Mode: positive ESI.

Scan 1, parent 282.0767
282.0779,999 = precursor / 277.9324,32
247.2486,29 / 245.1311,37
242.0466,31 / 239.0866,163
238.0881,940 = C10H15F3NS+ (loss of CO2) / 224.9678,34
222.0518,48 / 211.9388,29
211.0590,32 / 210.9190,60
210.0920,143 = C11H13FNO2+ (loss of H2F2S) / 210.0556,143 = C8H11F3NS+ (loss of C3H4O2)
195.0549,46 / 194.0632,76
182.0608,311 = C9H9FNO2+ (loss of C2H6F2S) / 180.0805,37
169.0530,42 / 150.0234,32
133.0884,66 / 89.0604,48
85.1073,49
Interpretation: Level 4: C11H14F3NO2S | [M+H]+. Retention time: 63 s.

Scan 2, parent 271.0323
271.0322,455 = precursor / 157.0136,91
156.0115,999 = C6H6NO2S+ (loss of C3H5N3S) / 116.0277,47 = C3H6N3S+ (loss of C6H5NO2S)
108.0443,200 = C6H6NO+ (loss of C3H5N3OS2) / 92.0497,163 = C6H6N+ (loss of C3H5N3O2S2)
Interpretation: Neutral formula C9H10N4O2S2 ([M+H]+); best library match sulfamethizole, SMILES Cc1nnc(NS(=O)(=O)c2ccc(N)cc2)s1. Retention time: 151 s.

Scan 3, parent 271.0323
271.0322,495 = precursor / 157.0142,70
156.0116,999 = C6H6NO2S+ (loss of C3H5N3S) / 116.0275,41 = C3H6N3S+ (loss of C6H5NO2S)
108.0444,162 = C6H6NO+ (loss of C3H5N3OS2) / 92.0494,122 = C6H6N+ (loss of C3H5N3O2S2)
Interpretation: Neutral formula C9H10N4O2S2 ([M+H]+); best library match sulfamethizole, SMILES Cc1nnc(NS(=O)(=O)c2ccc(N)cc2)s1. Regioisomers cannot be ruled out by MS2. Compound class: Benzenoids > Benzene and substituted derivatives. Retention time: 152 s.

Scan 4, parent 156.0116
156.0123,564 = precursor / 120.0585,106
110.0598,121 / 109.0482,55
108.0438,842 = C6H6NO+ (loss of OS) / 93.0536,45
92.0500,999 = C6H6N+ (loss of O2S)
Interpretation: The ion is C6H6NO2S+. Estimated probability 0.99. Retention time: 153 s.

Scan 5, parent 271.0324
271.0320,513 = precursor / 157.0140,86
156.0115,999 = C6H6NO2S+ (loss of C3H5N3S) / 116.0277,48 = C3H6N3S+ (loss of C6H5NO2S)
108.0446,145 = C6H6NO+ (loss of C3H5N3OS2) / 92.0494,113 = C6H6N+ (loss of C3H5N3O2S2)
Interpretation: [M+H]+ of sulfamethizole (C9H10N4O2S2); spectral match. Cc1nnc(NS(=O)(=O)c2ccc(N)cc2)s1. Retention time: 154 s.

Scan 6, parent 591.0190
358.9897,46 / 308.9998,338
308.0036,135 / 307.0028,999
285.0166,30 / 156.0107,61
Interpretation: The ion is C20H18Cl2N8NaO4S2+. Class: Benzene and substituted derivatives. Estimated probability 0.97. Retention time: 168 s.

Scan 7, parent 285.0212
285.0208,548 = precursor / 157.0139,62
156.0115,999 = C6H6NO2S+ (loss of C4H4ClN3) / 108.0445,165 = C6H6NO+ (loss of C4H4ClN3OS)
92.0494,125 = C6H6N+ (loss of C4H4ClN3O2S)
Interpretation: [M+H]+ of C10H9ClN4O2S: Sulfachloropyridazine, Nc1ccc(S(=O)(=O)Nc2ccc(Cl)nn2)cc1. Class: Benzene and substituted derivatives. Estimated probability 0.91. Retention time: 168 s.
Candidates for C10H9ClN4O2S [M+H]+, with the chance of each: Sulfachloropyridazine, Nc1ccc(S(=O)(=O)Nc2ccc(Cl)nn2)cc1 (0.91); Sulfaclozine, Nc1ccc(S(=O)(=O)Nc2cncc(Cl)n2)cc1 (0.04); something else (0.05)

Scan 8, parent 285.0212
285.0209,520 = precursor / 157.0141,61
156.0115,999 = C6H6NO2S+ (loss of C4H4ClN3) / 130.0168,35
108.0444,180 = C6H6NO+ (loss of C4H4ClN3OS) / 92.0496,130 = C6H6N+ (loss of C4H4ClN3O2S)
Interpretation: [M+H]+ of C10H9ClN4O2S: Sulfachloropyridazine, Nc1ccc(S(=O)(=O)Nc2ccc(Cl)nn2)cc1. Class: Benzene and substituted derivatives. Estimated probability 0.91. Retention time: 169 s.
Candidates for C10H9ClN4O2S [M+H]+, with the chance of each: Sulfachloropyridazine, Nc1ccc(S(=O)(=O)Nc2ccc(Cl)nn2)cc1 (0.91); Sulfaclozine, Nc1ccc(S(=O)(=O)Nc2cncc(Cl)n2)cc1 (0.04); something else (0.05)

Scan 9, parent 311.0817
311.0811,999 = precursor / 245.1037,57 = C12H13N4O2+ (loss of H2O2S)
230.0809,21 / 218.0247,32 = C9H6N4OS+•
173.0587,21 / 157.0797,19
156.0772,315 = C6H10N3O2+ (loss of C6H5NO2S) / 156.0117,180 = C6H6NO2S+ (loss of C6H9N3O2)
155.0710,25 / 154.0629,11
141.0510,10 / 127.0518,18
108.0445,75 = C6H6NO+ / 92.0495,49 = C6H6N+
Interpretation: The ion is C12H15N4O4S+. Estimated probability 1.00. Retention time: 206 s.

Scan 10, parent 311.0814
311.0811,999 = precursor / 245.1031,57 = C12H13N4O2+ (loss of H2O2S)
230.0808,10 / 218.0235,41 = C6H8N3O4S+ (loss of C6H7N)
173.0584,23 / 157.0803,21
157.0141,14 / 156.0771,317 = C6H10N3O2+ (loss of C6H5NO2S)
156.0117,192 = C6H6NO2S+ (loss of C6H9N3O2) / 155.0689,27
154.0615,26 = C6H8N3O2+ (loss of C6H7NO2S) / 141.0538,11
127.0509,10 = C5H7N2O2+ (loss of C7H8N2O2S) / 108.0445,63 = C6H6NO+
92.0497,45 = C6H6N+
Interpretation: Putatively Sulfadimethoxine (C12H14N4O4S, [M+H]+): COc1cc(NS(=O)(=O)c2ccc(N)cc2)nc(OC)n1 Alternative with the same formula: Sulfadoxine (COc1ncnc(NS(=O)(=O)c2ccc(N)cc2)c1OC). Retention time: 207 s.

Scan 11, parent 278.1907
278.1905,999 = precursor / 234.1346,57
233.1330,279 = C18H17+ (loss of C2H7N) / 218.1090,77 = C17H14+•
217.0996,19 / 206.1075,12
205.1003,58 = C16H13+ (loss of C4H11N) / 204.0925,36 = C16H12+•
203.0856,41 / 202.0781,15
193.1010,19 = C15H13+ (loss of C5H11N) / 192.0913,31
191.0858,144 = C15H11+ (loss of C5H13N) / 190.0766,15
189.0720,12 / 180.0896,10
179.0867,45 / 178.0788,50
155.0862,52 = C12H11+ (loss of C8H13N) / 129.0704,28 = C10H9+ (loss of C10H15N)
128.0625,10 / 117.0699,103 = C9H9+ (loss of C11H15N)
115.0551,18 / 105.0698,77 = C8H9+ (loss of C12H15N)
91.0540,56 = C7H7+ (loss of C13H17N) / 84.0797,18 = C5H10N+ (loss of C15H14)
Interpretation: The ion is C20H24N+. Class: Dibenzocycloheptenes. Estimated probability 1.00. Retention time: 249 s.

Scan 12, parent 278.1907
278.1904,999 = precursor / 234.1361,51
233.1330,228 = C18H17+ (loss of C2H7N) / 219.1128,10
218.1091,81 = C17H14+• / 217.1022,25
207.1153,7 / 206.1050,9
205.1015,51 = C16H13+ (loss of C4H11N) / 204.0923,42 = C16H12+•
203.0853,49 / 202.0783,23
193.1009,17 = C15H13+ (loss of C5H11N) / 192.0917,40
191.0853,132 = C15H11+ (loss of C5H13N) / 190.0768,13
189.0704,13 / 179.0851,43 = C14H11+ (loss of C6H13N)
178.0782,48 = C14H10+• / 155.0856,45 = C12H11+ (loss of C8H13N)
141.0693,10 = C11H9+ (loss of C9H15N) / 129.0696,23 = C10H9+ (loss of C10H15N)
118.0725,7 / 117.0697,100 = C9H9+ (loss of C11H15N)
115.0535,18 = C9H7+ (loss of C11H17N) / 105.0700,70 = C8H9+ (loss of C12H15N)
91.0540,60 = C7H7+ (loss of C13H17N) / 84.0803,17 = C5H10N+ (loss of C15H14)
Interpretation: The ion is C20H24N+. Class: Dibenzocycloheptenes. Estimated probability 1.00. Retention time: 250 s.

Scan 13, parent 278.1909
278.1906,999 = precursor / 234.1362,55
233.1327,247 = C18H17+ (loss of C2H7N) / 219.1138,14
218.1095,81 = C17H14+• / 217.1019,23
206.1039,12 / 205.1010,61 = C16H13+ (loss of C4H11N)
204.0931,44 = C16H12+• / 203.0854,57
202.0785,21 / 193.1003,17 = C15H13+ (loss of C5H11N)
192.0909,37 / 191.0857,144 = C15H11+ (loss of C5H13N)
190.0770,12 / 189.0699,14
179.0853,48 = C14H11+ (loss of C6H13N) / 178.0782,44 = C14H10+•
165.0702,8 / 155.0858,45 = C12H11+ (loss of C8H13N)
141.0702,11 = C11H9+ (loss of C9H15N) / 129.0695,22 = C10H9+ (loss of C10H15N)
117.0699,95 = C9H9+ (loss of C11H15N) / 115.0546,16 = C9H7+ (loss of C11H17N)
105.0699,66 = C8H9+ (loss of C12H15N) / 91.0540,67 = C7H7+ (loss of C13H17N)
84.0806,17 = C5H10N+ (loss of C15H14)
Interpretation: The ion is C20H24N+. Class: Dibenzocycloheptenes. Estimated probability 1.00. Retention time: 251 s.

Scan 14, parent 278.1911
278.1906,999 = precursor / 234.1364,61
233.1327,285 = C18H17+ (loss of C2H7N) / 219.1124,18
218.1091,105 = C17H14+• / 217.1016,34
206.1041,14 / 205.1012,80 = C16H13+ (loss of C4H11N)
204.0932,50 = C16H12+• / 203.0860,72
202.0781,32 / 193.1003,25 = C15H13+ (loss of C5H11N)
192.0914,47 / 191.0858,190 = C15H11+ (loss of C5H13N)
190.0771,19 / 189.0697,18
179.0848,58 = C14H11+ (loss of C6H13N) / 178.0782,68 = C14H10+•
165.0704,12 = C13H9+ (loss of C7H15N) / 155.0854,56 = C12H11+ (loss of C8H13N)
141.0698,14 = C11H9+ (loss of C9H15N) / 129.0699,27 = C10H9+ (loss of C10H15N)
118.0742,13 / 117.0699,126 = C9H9+ (loss of C11H15N)
115.0538,18 = C9H7+ (loss of C11H17N) / 105.0700,88 = C8H9+ (loss of C12H15N)
91.0540,85 = C7H7+ (loss of C13H17N) / 84.0806,17 = C5H10N+ (loss of C15H14)
Interpretation: The ion is C20H24N+. Estimated probability 1.00. Retention time: 257 s.

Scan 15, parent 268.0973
268.0971,999 = precursor / 213.1112,30
212.1072,185 = C14H14NO+ (loss of C2O2) / 196.1136,12
185.1160,50 / 184.1126,300 = C13H14N+ (loss of C3O3)
168.0818,15 / 156.0808,17 = C11H10N+ (loss of C5H4O3)
Interpretation: The ion is C16H14NO3+. Class: Coumarins and derivatives. May be an in-source fragment. Estimated probability 0.99. Retention time: 299 s.

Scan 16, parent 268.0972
268.0972,999 = precursor / 213.1111,24
212.1076,177 = C14H14NO+ (loss of C2O2) / 196.1127,10
185.1161,37 / 184.1128,295 = C13H14N+ (loss of C3O3)
182.0968,9 / 168.0815,12
156.0813,16 = C11H10N+ (loss of C5H4O3)
Interpretation: The ion is C16H14NO3+. Class: Coumarins and derivatives. May be an in-source fragment. Estimated probability 0.99. Retention time: 300 s.

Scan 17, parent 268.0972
268.0972,999 = precursor / 240.1027,14 = C15H14NO2+ (loss of CO)
213.1106,24 / 212.1077,182 = C14H14NO+ (loss of C2O2)
196.1128,10 / 185.1163,41
184.1127,316 = C13H14N+ (loss of C3O3) / 168.0805,13
156.0808,14 = C11H10N+ (loss of C5H4O3)
Interpretation: The ion is C16H14NO3+. Class: Coumarins and derivatives. May be an in-source fragment. Estimated probability 0.99. Retention time: 300 s.

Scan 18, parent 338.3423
338.3412,999 = precursor / 322.3166,20
321.3158,191 = C22H41O+ (loss of NH3) / 304.3004,27 = C21H38N+ (loss of CH6O)
303.3044,143 = C22H39+ (loss of H2O + NH3) / 240.2327,23 = C15H30NO+ (loss of C7H14)
226.2180,38 / 191.1797,23
163.1483,21 = C12H19+ (loss of C10H25NO) / 156.1372,32 = C9H18NO+ (loss of C13H26)
149.1326,47 = C11H17+ (loss of C11H27NO) / 142.1244,43
139.1450,21 / 139.1082,31
137.1310,28 / 135.1193,40
125.1327,33 = C9H17+ / 125.0973,28
114.0894,44 / 111.1165,49 = C8H15+
111.0814,27 / 109.0985,39
100.0740,23 / 97.1006,72 = C7H13+
95.0862,19 = C7H11+ / 93.0718,19
86.0598,21 = C4H8NO+ / 83.0856,58 = C6H11+
Interpretation: C22H44NO+; most likely C22H43NO as [M+H]+. No structure assigned. Estimated probability 0.95. Retention time: 502 s.

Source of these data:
Study organism: Homo sapiens
Mass spectrometer: maXis
Study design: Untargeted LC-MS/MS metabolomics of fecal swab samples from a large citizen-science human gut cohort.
Title: AmericanGut3K dataset
